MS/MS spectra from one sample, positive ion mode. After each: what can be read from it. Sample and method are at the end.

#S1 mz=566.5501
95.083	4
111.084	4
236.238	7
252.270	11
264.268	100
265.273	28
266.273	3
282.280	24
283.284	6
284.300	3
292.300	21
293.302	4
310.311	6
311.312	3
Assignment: Level 3: Cer 18:1;O2/18:0 | C36H71NO3 | [M+H]+. Double-bond positions are not determined. Retention 7.5 min.
Annotated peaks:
236.238: C16H30N+
252.270: C17H34N+
264.268: C18H34N+
282.280: C18H36NO+
292.300: C20H38N+
310.311: C20H40NO+

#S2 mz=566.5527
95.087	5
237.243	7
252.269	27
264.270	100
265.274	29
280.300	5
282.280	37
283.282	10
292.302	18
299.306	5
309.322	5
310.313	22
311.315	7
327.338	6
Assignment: Cer 18:1;O2/18:0, C36H71NO3, [M+H]+; ceramide by its class-specific fragments. Retention 7.4 min.
Annotated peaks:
95.087: C7H11+
252.269: C17H34N+
264.270: C18H34N+
280.300: C19H38N+
282.280: C18H36NO+
292.302: C20H38N+
310.313: C20H40NO+

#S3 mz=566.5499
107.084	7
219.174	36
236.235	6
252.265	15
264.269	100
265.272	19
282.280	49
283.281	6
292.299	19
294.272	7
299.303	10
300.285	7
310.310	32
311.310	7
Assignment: Head-group and chain ions give ceramide: Cer 18:1;O2/18:0, C36H71NO3, [M+H]+. Double-bond positions are not determined. Retention 7.3 min.
Annotated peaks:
219.174: C15H23O+
264.269: C18H34N+
282.280: C18H36NO+
292.299: C20H38N+
310.310: C20H40NO+

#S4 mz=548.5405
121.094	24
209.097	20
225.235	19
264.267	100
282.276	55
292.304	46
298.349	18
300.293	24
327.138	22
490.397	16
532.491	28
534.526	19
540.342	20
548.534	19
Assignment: Head-group and chain ions give ceramide: Cer 18:1;O2/18:0, C36H71NO3, [M+H-H2O]+. Double-bond positions are not determined. Retention 7.6 min.
Annotated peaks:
264.267: C18H34N+
298.349: C20H44N+
300.293: C18H38NO2+
534.526: C35H68NO2+ (loss of CH2)

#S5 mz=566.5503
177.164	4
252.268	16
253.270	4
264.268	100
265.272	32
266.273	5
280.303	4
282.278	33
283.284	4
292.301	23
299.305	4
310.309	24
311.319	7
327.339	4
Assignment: ceramide; Cer 18:1;O2/18:0; C36H71NO3; [M+H]+. Retention 7.4 min.
Annotated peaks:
252.268: C17H34N+
264.268: C18H34N+
282.278: C18H36NO+
292.301: C20H38N+
310.309: C20H40NO+

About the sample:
Sample origin: Mus musculus
MS platform: impact
Material: feces
Genotype: ApoE knockout
Study: ApoE-Knockout Mice Hypoxia Antibiotics
Repository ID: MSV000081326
